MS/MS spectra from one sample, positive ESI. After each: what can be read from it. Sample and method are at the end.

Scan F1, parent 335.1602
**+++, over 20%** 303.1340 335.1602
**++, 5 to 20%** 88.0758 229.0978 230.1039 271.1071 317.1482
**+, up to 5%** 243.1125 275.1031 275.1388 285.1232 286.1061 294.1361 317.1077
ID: Composition C17H23N2O5+; not identified further. RT 3.9 min.
Assigned peaks: m/z 335.1602 C17H23N2O5+ (precursor) | m/z 303.1340 C16H19N2O4+ | m/z 285.1232 C16H17N2O3+ | m/z 275.1388 C15H19N2O3+ | m/z 271.1071 C15H15N2O3+ | m/z 243.1125 C14H15N2O2+ | m/z 229.0978 C13H13N2O2+ | m/z 88.0758 C4H10NO+

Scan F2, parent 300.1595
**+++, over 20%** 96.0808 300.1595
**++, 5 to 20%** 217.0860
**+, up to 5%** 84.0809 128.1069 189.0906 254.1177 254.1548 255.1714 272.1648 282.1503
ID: Composition C18H22NO3+; not identified further. RT 3.9 min.
Assigned peaks: m/z 300.1595 C18H22NO3+ (precursor) | m/z 272.1648 C17H22NO2+ | m/z 254.1177 C16H16NO2+ | m/z 217.0860 C13H13O3+ | m/z 96.0808 C6H10N+ | m/z 84.0809 C5H10N+

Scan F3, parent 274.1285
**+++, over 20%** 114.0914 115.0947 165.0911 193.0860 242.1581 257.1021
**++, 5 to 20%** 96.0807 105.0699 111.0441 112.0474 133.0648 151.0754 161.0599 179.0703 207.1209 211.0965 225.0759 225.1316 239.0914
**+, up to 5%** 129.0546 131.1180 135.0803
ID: Composition C12H20NO6+; not identified further. RT 4.0 min.
Assigned peaks: m/z 257.1021 C12H17O6+ | m/z 239.0914 C12H15O5+ | m/z 225.0759 C11H13O5+ | m/z 211.0965 C11H15O4+ | m/z 193.0860 C11H13O3+ | m/z 179.0703 C10H11O3+ | m/z 165.0911 C10H13O2+ | m/z 161.0599 C10H9O2+ | m/z 151.0754 C9H11O2+ | m/z 135.0803 C9H11O+ | m/z 133.0648 C9H9O+ | m/z 129.0546 C6H9O3+ | m/z 111.0441 C6H7O2+ | m/z 105.0699 C8H9+

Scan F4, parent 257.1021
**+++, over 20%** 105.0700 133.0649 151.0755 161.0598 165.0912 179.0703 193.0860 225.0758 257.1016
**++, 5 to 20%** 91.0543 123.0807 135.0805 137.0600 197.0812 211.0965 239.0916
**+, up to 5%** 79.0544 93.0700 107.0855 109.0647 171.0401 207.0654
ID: Composition C12H17O6+; not identified further. RT 4.0 min.
Assigned peaks: m/z 257.1016 C12H17O6+ (precursor) | m/z 239.0916 C12H15O5+ | m/z 225.0758 C11H13O5+ | m/z 211.0965 C11H15O4+ | m/z 197.0812 C10H13O4+ | m/z 193.0860 C11H13O3+ | m/z 179.0703 C10H11O3+ | m/z 165.0912 C10H13O2+ | m/z 161.0598 C10H9O2+ | m/z 151.0755 C9H11O2+ | m/z 137.0600 C8H9O2+ | m/z 135.0805 C9H11O+ | m/z 133.0649 C9H9O+ | m/z 123.0807 C8H11O+ | m/z 109.0647 C7H9O+ | m/z 105.0700 C8H9+ | m/z 91.0543 C7H7+

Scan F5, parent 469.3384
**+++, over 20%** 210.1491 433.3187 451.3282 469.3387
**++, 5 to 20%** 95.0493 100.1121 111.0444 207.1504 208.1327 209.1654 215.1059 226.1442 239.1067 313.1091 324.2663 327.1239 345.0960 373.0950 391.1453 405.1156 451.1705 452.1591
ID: Composition C24H45N4O5+; not identified further. RT 4.0 min.
Assigned peaks: m/z 469.3387 C24H45N4O5+ (precursor) | m/z 451.3282 C24H43N4O4+ | m/z 433.3187 C24H41N4O3+ | m/z 239.1067 C16H15O2+ | m/z 226.1442 C12H20NO3+ | m/z 215.1059 C14H15O2+ | m/z 210.1491 C12H20NO2+ | m/z 209.1654 C12H21N2O+ | m/z 208.1327 C12H18NO2+ | m/z 111.0444 C6H7O2+ | m/z 100.1121 C6H14N+ | m/z 95.0493 C6H7O+

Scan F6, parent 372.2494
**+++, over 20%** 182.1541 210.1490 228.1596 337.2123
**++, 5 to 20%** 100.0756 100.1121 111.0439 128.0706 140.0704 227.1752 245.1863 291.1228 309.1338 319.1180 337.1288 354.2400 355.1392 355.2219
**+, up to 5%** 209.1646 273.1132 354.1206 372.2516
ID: Ion C18H34N3O5+, likely [M+H]+ of C18H33N3O5; structure open. RT 4.0 min.
Assigned peaks: m/z 372.2516 C18H34N3O5+ (precursor) | m/z 355.2219 C18H31N2O5+ | m/z 354.2400 C18H32N3O4+ | m/z 337.2123 C18H29N2O4+ | m/z 245.1863 C12H25N2O3+ | m/z 228.1596 C12H22NO3+ | m/z 227.1752 C12H23N2O2+ | m/z 210.1490 C12H20NO2+ | m/z 182.1541 C11H20NO+ | m/z 140.0704 C7H10NO2+ | m/z 128.0706 C6H10NO2+ | m/z 111.0439 C6H7O2+ | m/z 100.1121 C6H14N+ | m/z 100.0756 C5H10NO+

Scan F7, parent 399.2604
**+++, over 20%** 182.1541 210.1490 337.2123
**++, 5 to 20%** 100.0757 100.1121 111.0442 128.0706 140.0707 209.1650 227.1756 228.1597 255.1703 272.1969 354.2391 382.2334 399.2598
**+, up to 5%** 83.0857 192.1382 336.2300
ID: Ion C19H35N4O5+, likely [M+H]+ of C19H34N4O5; structure open. Class: Carboxylic acids and derivatives. RT 4.0 min.
Assigned peaks: m/z 399.2598 C19H35N4O5+ (precursor) | m/z 382.2334 C19H32N3O5+ | m/z 354.2391 C18H32N3O4+ | m/z 337.2123 C18H29N2O4+ | m/z 272.1969 C13H26N3O3+ | m/z 255.1703 C13H23N2O3+ | m/z 228.1597 C12H22NO3+ | m/z 227.1756 C12H23N2O2+ | m/z 210.1490 C12H20NO2+ | m/z 209.1650 C12H21N2O+ | m/z 182.1541 C11H20NO+ | m/z 140.0707 C7H10NO2+ | m/z 128.0706 C6H10NO2+ | m/z 111.0442 C6H7O2+ | m/z 100.1121 C6H14N+ | m/z 100.0757 C5H10NO+

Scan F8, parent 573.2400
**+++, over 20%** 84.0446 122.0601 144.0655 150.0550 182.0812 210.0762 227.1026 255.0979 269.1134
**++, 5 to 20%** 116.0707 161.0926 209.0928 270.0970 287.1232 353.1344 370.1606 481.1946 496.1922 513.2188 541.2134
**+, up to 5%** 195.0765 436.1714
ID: Composition C24H37N4O12+; not identified further. Class: Carboxylic acids and derivatives. RT 4.1 min.
Assigned peaks: m/z 541.2134 C23H33N4O11+ | m/z 513.2188 C22H33N4O10+ | m/z 496.1922 C22H30N3O10+ | m/z 436.1714 C20H26N3O8+ | m/z 370.1606 C16H24N3O7+ | m/z 353.1344 C16H21N2O7+ | m/z 287.1232 C12H19N2O6+ | m/z 270.0970 C12H16NO6+ | m/z 269.1134 C12H17N2O5+ | m/z 255.0979 C11H15N2O5+ | m/z 227.1026 C10H15N2O4+ | m/z 210.0762 C10H12NO4+ | m/z 209.0928 C10H13N2O3+ | m/z 195.0765 C9H11N2O3+ | m/z 182.0812 C9H12NO3+ | m/z 161.0926 C6H13N2O3+ | m/z 150.0550 C8H8NO2+ | m/z 144.0655 C6H10NO3+ | m/z 122.0601 C7H8NO+ | m/z 116.0707 C5H10NO2+ | m/z 84.0446 C4H6NO+

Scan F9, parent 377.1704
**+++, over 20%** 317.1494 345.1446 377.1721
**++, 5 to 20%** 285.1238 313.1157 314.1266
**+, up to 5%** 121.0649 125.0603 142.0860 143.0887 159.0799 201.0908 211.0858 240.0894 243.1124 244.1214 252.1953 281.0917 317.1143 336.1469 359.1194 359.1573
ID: Ion C19H25N2O6+, likely [M+H]+ of C19H24N2O6; structure open. RT 4.1 min.
Assigned peaks: m/z 377.1721 C19H25N2O6+ (precursor) | m/z 345.1446 C18H21N2O5+ | m/z 317.1494 C17H21N2O4+ | m/z 314.1266 C17H18N2O4+• | m/z 285.1238 C16H17N2O3+ | m/z 281.0917 C16H13N2O3+

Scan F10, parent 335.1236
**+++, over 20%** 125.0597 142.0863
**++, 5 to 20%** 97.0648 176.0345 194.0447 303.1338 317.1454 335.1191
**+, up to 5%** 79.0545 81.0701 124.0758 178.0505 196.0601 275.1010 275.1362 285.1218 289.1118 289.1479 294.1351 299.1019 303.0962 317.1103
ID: Ion formula probably C16H19N2O6+. RT 4.1 min.
Assigned peaks: m/z 299.1019 C16H15N2O4+ | m/z 194.0447 C9H8NO4+ | m/z 176.0345 C9H6NO3+ | m/z 142.0863 C7H12NO2+ | m/z 125.0597 C7H9O2+ | m/z 97.0648 C6H9O+ | m/z 81.0701 C6H9+ | m/z 79.0545 C6H7+

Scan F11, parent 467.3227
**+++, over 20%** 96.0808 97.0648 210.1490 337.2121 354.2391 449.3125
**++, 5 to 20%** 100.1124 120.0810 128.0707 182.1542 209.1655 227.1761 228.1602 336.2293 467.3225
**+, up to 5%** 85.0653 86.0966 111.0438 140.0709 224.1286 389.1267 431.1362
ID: Ion C24H43N4O5+, likely [M+H]+ of C24H42N4O5; structure open. Class: Lactams. RT 4.1 min.
Assigned peaks: m/z 467.3225 C24H43N4O5+ (precursor) | m/z 449.3125 C24H41N4O4+ | m/z 354.2391 C18H32N3O4+ | m/z 337.2121 C18H29N2O4+ | m/z 228.1602 C12H22NO3+ | m/z 227.1761 C12H23N2O2+ | m/z 224.1286 C12H18NO3+ | m/z 210.1490 C12H20NO2+ | m/z 209.1655 C12H21N2O+ | m/z 182.1542 C11H20NO+ | m/z 140.0709 C7H10NO2+ | m/z 128.0707 C6H10NO2+ | m/z 120.0810 C8H10N+ | m/z 111.0438 C6H7O2+ | m/z 100.1124 C6H14N+ | m/z 97.0648 C6H9O+ | m/z 96.0808 C6H10N+ | m/z 86.0966 C5H12N+ | m/z 85.0653 C5H9O+

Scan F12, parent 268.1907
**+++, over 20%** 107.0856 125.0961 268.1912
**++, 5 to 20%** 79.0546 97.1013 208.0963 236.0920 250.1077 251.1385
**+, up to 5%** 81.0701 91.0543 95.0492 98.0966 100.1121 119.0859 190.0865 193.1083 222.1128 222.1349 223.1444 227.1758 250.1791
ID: Composition C15H26NO3+; not identified further. RT 4.1 min.
Assigned peaks: m/z 268.1912 C15H26NO3+ (precursor) | m/z 125.0961 C8H13O+ | m/z 107.0856 C8H11+ | m/z 97.1013 C7H13+ | m/z 79.0546 C6H7+

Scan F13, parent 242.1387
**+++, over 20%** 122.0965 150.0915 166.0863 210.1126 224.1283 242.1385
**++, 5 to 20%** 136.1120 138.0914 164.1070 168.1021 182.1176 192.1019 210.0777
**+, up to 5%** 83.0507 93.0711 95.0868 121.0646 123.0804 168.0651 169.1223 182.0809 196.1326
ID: Ion C12H20NO4+, likely [M+H]+ of C12H19NO4; structure open. RT 4.2 min.
Assigned peaks: m/z 242.1385 C12H20NO4+ (precursor) | m/z 224.1283 C12H18NO3+ | m/z 210.1126 C11H16NO3+ | m/z 192.1019 C11H14NO2+ | m/z 182.1176 C10H16NO2+ | m/z 169.1223 C10H17O2+ | m/z 168.1021 C9H14NO2+ | m/z 166.0863 C9H12NO2+ | m/z 164.1070 C10H14NO+ | m/z 150.0915 C9H12NO+ | m/z 138.0914 C8H12NO+ | m/z 136.1120 C9H14N+ | m/z 122.0965 C8H12N+

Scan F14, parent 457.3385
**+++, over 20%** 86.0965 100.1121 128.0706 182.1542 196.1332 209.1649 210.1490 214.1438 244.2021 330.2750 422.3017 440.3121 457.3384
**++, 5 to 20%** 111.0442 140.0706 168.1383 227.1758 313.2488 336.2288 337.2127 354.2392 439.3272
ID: Ion C23H45N4O5+, likely [M+H]+ of C23H44N4O5; structure open. RT 4.2 min.
Assigned peaks: m/z 457.3384 C23H45N4O5+ (precursor) | m/z 440.3121 C23H42N3O5+ | m/z 439.3272 C23H43N4O4+ | m/z 422.3017 C23H40N3O4+ | m/z 354.2392 C18H32N3O4+ | m/z 336.2288 C20H32O4+• | m/z 330.2750 C17H36N3O3+ | m/z 313.2488 C17H33N2O3+ | m/z 244.2021 C12H26N3O2+ | m/z 227.1758 C12H23N2O2+ | m/z 214.1438 C11H20NO3+ | m/z 210.1490 C12H20NO2+ | m/z 209.1649 C12H21N2O+ | m/z 196.1332 C11H18NO2+ | m/z 182.1542 C11H20NO+ | m/z 168.1383 C10H18NO+ | m/z 140.0706 C7H10NO2+ | m/z 128.0706 C6H10NO2+ | m/z 111.0442 C6H7O2+ | m/z 100.1121 C6H14N+ | m/z 86.0965 C5H12N+

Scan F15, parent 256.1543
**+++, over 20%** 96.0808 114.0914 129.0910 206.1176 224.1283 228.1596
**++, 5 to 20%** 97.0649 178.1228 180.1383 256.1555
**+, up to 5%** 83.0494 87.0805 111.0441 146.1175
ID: Composition C13H22NO4+; not identified further. Class: Fatty Acyls. RT 4.2 min.
Assigned peaks: m/z 256.1555 C13H22NO4+ (precursor) | m/z 228.1596 C12H22NO3+ | m/z 224.1283 C12H18NO3+ | m/z 206.1176 C12H16NO2+ | m/z 180.1383 C11H18NO+ | m/z 178.1228 C11H16NO+ | m/z 129.0910 C7H13O2+ | m/z 114.0914 C6H12NO+ | m/z 97.0649 C6H9O+ | m/z 96.0808 C6H10N+

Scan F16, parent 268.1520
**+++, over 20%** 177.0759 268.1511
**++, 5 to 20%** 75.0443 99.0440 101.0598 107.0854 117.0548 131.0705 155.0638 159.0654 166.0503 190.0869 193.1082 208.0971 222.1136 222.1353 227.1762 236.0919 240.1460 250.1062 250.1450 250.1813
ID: Ion C12H23NNaO4+, likely [M+Na]+ of C12H23NO4; structure open. Another ion of the same compound would help confirm this. RT 4.2 min.
Assigned peaks: m/z 268.1511 C12H23NNaO4+ (precursor) | m/z 159.0654 C7H11O4+ | m/z 131.0705 C6H11O3+ | m/z 117.0548 C5H9O3+ | m/z 107.0854 C8H11+ | m/z 101.0598 C5H9O2+ | m/z 99.0440 C5H7O2+ | m/z 75.0443 C3H7O2+

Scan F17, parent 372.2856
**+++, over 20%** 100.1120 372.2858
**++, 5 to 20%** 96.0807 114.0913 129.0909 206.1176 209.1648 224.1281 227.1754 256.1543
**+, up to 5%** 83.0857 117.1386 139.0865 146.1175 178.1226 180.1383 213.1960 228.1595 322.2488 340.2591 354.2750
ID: Ion C19H38N3O4+, likely [M+H]+ of C19H37N3O4; structure open. Class: Fatty Acyls. RT 4.2 min.
Assigned peaks: m/z 372.2858 C19H38N3O4+ (precursor) | m/z 354.2750 C19H36N3O3+ | m/z 340.2591 C18H34N3O3+ | m/z 256.1543 C13H22NO4+ | m/z 228.1595 C12H22NO3+ | m/z 227.1754 C12H23N2O2+ | m/z 209.1648 C12H21N2O+ | m/z 178.1226 C11H16NO+ | m/z 129.0909 C7H13O2+ | m/z 117.1386 C6H17N2+ | m/z 114.0913 C6H12NO+ | m/z 100.1120 C6H14N+ | m/z 96.0807 C6H10N+ | m/z 83.0857 C6H11+

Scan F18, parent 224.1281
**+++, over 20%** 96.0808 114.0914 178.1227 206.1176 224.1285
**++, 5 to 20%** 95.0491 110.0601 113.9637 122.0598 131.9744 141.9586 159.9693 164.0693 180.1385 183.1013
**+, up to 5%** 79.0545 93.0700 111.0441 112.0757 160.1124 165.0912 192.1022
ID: Composition C12H18NO3+; not identified further. RT 4.2 min.
Assigned peaks: m/z 224.1285 C12H18NO3+ (precursor) | m/z 206.1176 C12H16NO2+ | m/z 192.1022 C11H14NO2+ | m/z 183.1013 C10H15O3+ | m/z 180.1385 C11H18NO+ | m/z 178.1227 C11H16NO+ | m/z 165.0912 C10H13O2+ | m/z 160.1124 C11H14N+ | m/z 122.0598 C7H8NO+ | m/z 114.0914 C6H12NO+ | m/z 110.0601 C6H8NO+ | m/z 96.0808 C6H10N+ | m/z 95.0491 C6H7O+ | m/z 79.0545 C6H7+

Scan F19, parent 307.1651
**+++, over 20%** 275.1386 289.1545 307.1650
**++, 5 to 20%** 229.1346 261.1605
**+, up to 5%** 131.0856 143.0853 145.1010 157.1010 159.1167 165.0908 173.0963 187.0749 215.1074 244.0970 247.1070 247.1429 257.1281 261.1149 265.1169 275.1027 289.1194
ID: Ion C16H23N2O4+, likely [M+H]+ of C16H22N2O4; structure open. RT 4.2 min.
Assigned peaks: m/z 307.1650 C16H23N2O4+ (precursor) | m/z 289.1545 C16H21N2O3+ | m/z 275.1386 C15H19N2O3+ | m/z 261.1605 C15H21N2O2+ | m/z 247.1070 C13H15N2O3+ | m/z 229.1346 C14H17N2O+

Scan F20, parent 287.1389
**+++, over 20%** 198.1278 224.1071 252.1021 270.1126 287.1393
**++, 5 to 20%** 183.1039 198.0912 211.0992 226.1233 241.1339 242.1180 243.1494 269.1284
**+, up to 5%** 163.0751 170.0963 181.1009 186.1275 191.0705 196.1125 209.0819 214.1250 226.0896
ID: Ion C16H19N2O3+, likely [M+H]+ of C16H18N2O3; structure open. RT 4.2 min.
Assigned peaks: m/z 287.1393 C16H19N2O3+ (precursor) | m/z 270.1126 C16H16NO3+ | m/z 269.1284 C16H17N2O2+ | m/z 252.1021 C16H14NO2+ | m/z 243.1494 C15H19N2O+ | m/z 242.1180 C15H16NO2+ | m/z 241.1339 C15H17N2O+ | m/z 226.1233 C15H16NO+ | m/z 224.1071 C15H14NO+ | m/z 198.1278 C14H16N+ | m/z 198.0912 C13H12NO+ | m/z 196.1125 C14H14N+

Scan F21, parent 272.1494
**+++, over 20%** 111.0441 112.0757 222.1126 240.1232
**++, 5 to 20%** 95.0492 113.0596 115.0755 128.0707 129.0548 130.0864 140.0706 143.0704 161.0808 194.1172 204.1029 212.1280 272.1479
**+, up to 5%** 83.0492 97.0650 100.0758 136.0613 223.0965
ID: Composition C13H22NO5+; not identified further. RT 4.2 min.
Assigned peaks: m/z 272.1479 C13H22NO5+ (precursor) | m/z 240.1232 C12H18NO4+ | m/z 223.0965 C12H15O4+ | m/z 222.1126 C12H16NO3+ | m/z 212.1280 C11H18NO3+ | m/z 204.1029 C12H14NO2+ | m/z 194.1172 C11H16NO2+ | m/z 161.0808 C7H13O4+ | m/z 143.0704 C7H11O3+ | m/z 140.0706 C7H10NO2+ | m/z 136.0613 C4H10NO4+ | m/z 130.0864 C6H12NO2+ | m/z 129.0548 C6H9O3+ | m/z 128.0707 C6H10NO2+ | m/z 115.0755 C6H11O2+ | m/z 113.0596 C6H9O2+ | m/z 112.0757 C6H10NO+ | m/z 111.0441 C6H7O2+ | m/z 95.0492 C6H7O+ | m/z 83.0492 C5H7O+

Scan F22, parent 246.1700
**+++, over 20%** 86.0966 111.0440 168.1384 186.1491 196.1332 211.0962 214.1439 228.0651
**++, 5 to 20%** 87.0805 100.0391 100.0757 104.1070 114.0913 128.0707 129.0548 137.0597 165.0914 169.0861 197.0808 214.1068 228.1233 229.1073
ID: Composition C12H24NO4+; not identified further. RT 4.3 min.
Assigned peaks: m/z 214.1439 C11H20NO3+ | m/z 196.1332 C11H18NO2+ | m/z 186.1491 C10H20NO2+ | m/z 169.0861 C9H13O3+ | m/z 168.1384 C10H18NO+ | m/z 165.0914 C10H13O2+ | m/z 129.0548 C6H9O3+ | m/z 128.0707 C6H10NO2+ | m/z 114.0913 C6H12NO+ | m/z 111.0440 C6H7O2+ | m/z 104.1070 C5H14NO+ | m/z 100.0757 C5H10NO+ | m/z 100.0391 C4H6NO2+ | m/z 87.0805 C5H11O+ | m/z 86.0966 C5H12N+

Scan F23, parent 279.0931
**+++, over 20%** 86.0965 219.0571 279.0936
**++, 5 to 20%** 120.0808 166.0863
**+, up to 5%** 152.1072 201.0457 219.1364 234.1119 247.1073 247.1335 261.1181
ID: The ion is best explained as C14H13F2N2O2+. RT 4.3 min.
Assigned peaks: m/z 279.0936 C14H13F2N2O2+ (precursor) | m/z 219.0571 C11H8FN2O2+ | m/z 166.0863 C9H12NO2+ | m/z 120.0808 C8H10N+

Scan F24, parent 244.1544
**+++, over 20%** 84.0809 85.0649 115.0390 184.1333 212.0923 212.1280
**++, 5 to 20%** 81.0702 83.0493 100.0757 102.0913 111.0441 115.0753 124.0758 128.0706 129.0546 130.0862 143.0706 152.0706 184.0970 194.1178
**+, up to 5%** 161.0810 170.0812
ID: Composition C12H22NO4+; not identified further. RT 4.3 min.
Assigned peaks: m/z 212.1280 C11H18NO3+ | m/z 194.1178 C11H16NO2+ | m/z 184.1333 C10H18NO2+ | m/z 184.0970 C9H14NO3+ | m/z 170.0812 C8H12NO3+ | m/z 161.0810 C7H13O4+ | m/z 143.0706 C7H11O3+ | m/z 130.0862 C6H12NO2+ | m/z 129.0546 C6H9O3+ | m/z 128.0706 C6H10NO2+ | m/z 124.0758 C7H10NO+ | m/z 115.0753 C6H11O2+ | m/z 115.0390 C5H7O3+ | m/z 111.0441 C6H7O2+ | m/z 102.0913 C5H12NO+ | m/z 100.0757 C5H10NO+ | m/z 85.0649 C5H9O+ | m/z 84.0809 C5H10N+ | m/z 83.0493 C5H7O+ | m/z 81.0702 C6H9+

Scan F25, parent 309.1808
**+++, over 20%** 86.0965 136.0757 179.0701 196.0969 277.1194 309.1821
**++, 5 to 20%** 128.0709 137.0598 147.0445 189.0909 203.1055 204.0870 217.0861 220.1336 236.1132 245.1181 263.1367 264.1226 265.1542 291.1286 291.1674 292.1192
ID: Ion C16H25N2O4+, likely [M+H]+ of C16H24N2O4; structure open. Class: Carboxylic acids and derivatives. RT 4.3 min.
Assigned peaks: m/z 309.1821 C16H25N2O4+ (precursor) | m/z 265.1542 C14H21N2O3+ | m/z 264.1226 C14H18NO4+ | m/z 245.1181 C15H17O3+ | m/z 220.1336 C13H18NO2+ | m/z 217.0861 C13H13O3+ | m/z 196.0969 C10H14NO3+ | m/z 189.0909 C12H13O2+ | m/z 179.0701 C10H11O3+ | m/z 147.0445 C9H7O2+ | m/z 137.0598 C8H9O2+ | m/z 136.0757 C8H10NO+ | m/z 128.0709 C6H10NO2+ | m/z 86.0965 C5H12N+
Structure candidates for C16H24N2O4 [M+H]+, most likely first: COC(=O)C(Cc1ccc(O)cc1)NC(=O)C(N)CC(C)C (0.18) | none of these (0.82)

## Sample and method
Source given for the study: environmental samples
Acquired on: Q Exactive
Extract: solid phase extraction (PPL), methanol
Method: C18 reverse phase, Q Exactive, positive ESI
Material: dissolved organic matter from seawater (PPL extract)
Title: Lab ETNP 2017 and 2018
